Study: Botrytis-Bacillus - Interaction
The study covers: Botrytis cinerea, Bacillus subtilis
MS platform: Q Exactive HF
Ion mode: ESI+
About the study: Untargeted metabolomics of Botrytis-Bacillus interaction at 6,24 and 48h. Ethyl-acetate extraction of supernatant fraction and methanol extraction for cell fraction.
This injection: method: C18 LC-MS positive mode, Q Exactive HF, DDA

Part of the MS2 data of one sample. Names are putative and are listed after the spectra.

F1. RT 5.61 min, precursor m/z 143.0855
strong (>30%): 128.0621 [C10H8+•] 143.0857 [C11H11+ (precursor)]
medium (5-30%): 115.0545 [C9H7+ (C2H4 lost)] 118.9676 141.0695
weak (<5%): 123.1324
F2. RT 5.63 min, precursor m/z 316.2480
strong (>30%): 88.0762 [C4H10NO+] 106.0501 [C3H8NO3+] 106.0866 [C4H12NO2+]
medium (5-30%): 57.0706 [C4H9+] 60.0451 [C2H6NO+] 70.0659 [C4H8N+] 71.0861 [C5H11+] 88.0398 [C3H6NO2+] 116.0708 [C5H10NO2+] 255.2317 [C16H31O2+ (CH3NO2 lost)]
weak (<5%): 74.9179 85.1018 95.0856 298.2723 303.3335
F3. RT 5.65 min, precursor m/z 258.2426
strong (>30%): 230.2478 [C14H32NO+ (CO lost)] 240.2322 [C15H30NO+ (H2O lost)] 258.2423 [C15H32NO2+ (precursor)]
medium (5-30%): 57.0706 [C4H9+] 58.0656 [C3H8N+] 62.0607 [C2H8NO+] 71.0862 [C5H11+] 72.0450 [C3H6NO+] 85.1015 [C6H13+] 212.2369 [C14H30N+ (CH2O2 lost)]
weak (<5%): 61.9251 86.0604 107.9512 120.9645 222.9172 222.9423 255.1325
F4. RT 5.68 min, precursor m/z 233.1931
strong (>30%): 57.0706 [C4H9+] 65.0062 [CH5OS+] 71.0861 [C5H11+] 233.1933 [C13H29OS+ (precursor)]
medium (5-30%): 85.1017 [C6H13+]
F5. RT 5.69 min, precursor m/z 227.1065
strong (>30%): 55.0185 [C3H3O+] 69.0341 [C4H5O+] 171.0805 [C12H11O+ (C3H4O lost)] 171.1166 [C13H15+ (C2O2 lost)] 199.1118 [C14H15O+ (CO lost)] 227.1067 [C15H15O2+ (precursor)]
medium (5-30%): 90.9771 91.0548 [C7H7+] 129.0702 [C10H9+ (C5H6O2 lost)] 143.0856 [C11H11+ (C4H4O2 lost)] 157.0649 [C11H9O+ (C4H6O lost)] 157.1008 [C12H13+ (C3H2O2 lost)] 158.0725 [C11H10O+•] 166.0780 167.0854 [C13H11+ (C2H4O2 lost)] 181.1009 [C14H13+ (CH2O2 lost)] 185.0963 [C13H13O+ (C2H2O lost)] 209.0965 [C15H13O+ (H2O lost)]
F6. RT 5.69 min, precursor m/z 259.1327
strong (>30%): 129.0700 [C10H9+] 157.1012 [C12H13+] 171.0810 [C12H11O+ (C4H8O2 lost)] 171.1165 [C13H15+ (C3H4O3 lost)] 199.1118 [C14H15O+ (C2H4O2 lost)] 227.1067 [C15H15O2+ (CH4O lost)]
medium (5-30%): 55.0186 [C3H3O+] 69.0341 [C4H5O+] 91.0549 [C7H7+] 105.0702 [C8H9+] 143.0856 [C11H11+] 181.1015 [C14H13+ (C2H6O3 lost)]
weak (<5%): 157.0648 [C11H9O+] 158.0731 185.0956 199.1332 213.0912 231.2531
F7. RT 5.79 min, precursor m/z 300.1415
strong (>30%): 155.0889 [C9H15S+] 162.0373 [C9H8NS+] 190.0321 [C10H8NOS+]
medium (5-30%): 93.0701 [C7H9+] 113.0422 [C6H9S+] 117.0574 121.1011 [C9H13+] 130.0652 [C9H8N+] 146.0602 [C9H8NO+] 158.0600 [C10H8NO+] 300.1410 [C18H22NOS+ (precursor)]
F8. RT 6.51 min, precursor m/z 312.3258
strong (>30%): 312.3258 [C20H42NO+ (precursor)]
medium (5-30%): 57.0704 [C4H9+] 60.0451 [C2H6NO+] 71.0859 [C5H11+] 218.9811 219.0071
weak (<5%): 73.9687 76.0184 85.1017 [C6H13+] 88.0759 [C4H10NO+] 91.0397 122.0905 270.7671 303.3237
F9. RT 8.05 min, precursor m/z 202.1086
strong (>30%): 161.0822 [C8H9N4+ (C2H3N lost)]
medium (5-30%): 59.9207 79.0296 [C4H3N2+] 120.0562 [C6H6N3+ (C4H6N2 lost)] 134.0717 [C7H8N3+ (C3H4N2 lost)] 179.0929 196.1064 202.1083 [C10H12N5+ (precursor)]
F10. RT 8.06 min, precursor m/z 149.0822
strong (>30%): 67.0297 [C3H3N2+ (C4H6N2 lost)] 122.0718 [C6H8N3+ (HCN lost)] 149.0825 [C7H9N4+ (precursor)]
medium (5-30%): 68.0497 [C4H6N+ (C3H3N3 lost)] 81.0453 [C4H5N2+ (C3H4N2 lost)] 85.0763 108.0556 [C5H6N3+ (C2H3N lost)] 108.0684 [C6H8N2+•] 121.0286 140.0823 146.0692

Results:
F1 (143.0855): The ion is C11H11+.
F2 (316.2480): The ion is C17H34NO4+. Likely class: Carboxylic acids and derivatives. (p = 0.99)
F3 (258.2426): C15H32NO2+; most likely C15H31NO2 as [M+H]+. No structure assigned. Likely class: Carboxylic acids and derivatives. (p = 0.92).
Ranked candidates for C15H31NO2 [M+H]+: 0.20 CCCCCCCCCCCCN(C=O)CCO (in silico); 0.80 other
F4 (233.1931): C13H29OS+; most likely C13H28OS as [M+H]+. No structure assigned. (p = 0.98).
Ranked candidates for C13H28OS [M+H]+: 0.47 1-methylsulfinyldodecane, CCCCCCCCCCCCS(C)=O; 0.53 other
F5 (227.1065): The ion is C15H15O2+.
F6 (259.1327): The ion is C16H19O3+.
F7 (300.1415): Tentative composition C18H22NOS+. (p = 0.70)
F8 (312.3258): The ion is C20H42NO+.
Ranked candidates for C20H41NO [M+H]+: 0.13 N-octadecylacetamide, CCCCCCCCCCCCCCCCCCNC(C)=O; 0.03 N-octadecan-2-ylacetamide, CCCCCCCCCCCCCCCCC(C)NC(C)=O; 0.84 other
F9 (202.1086): The ion is C10H12N5+.
F10 (149.0822): The ion is C7H9N4+.
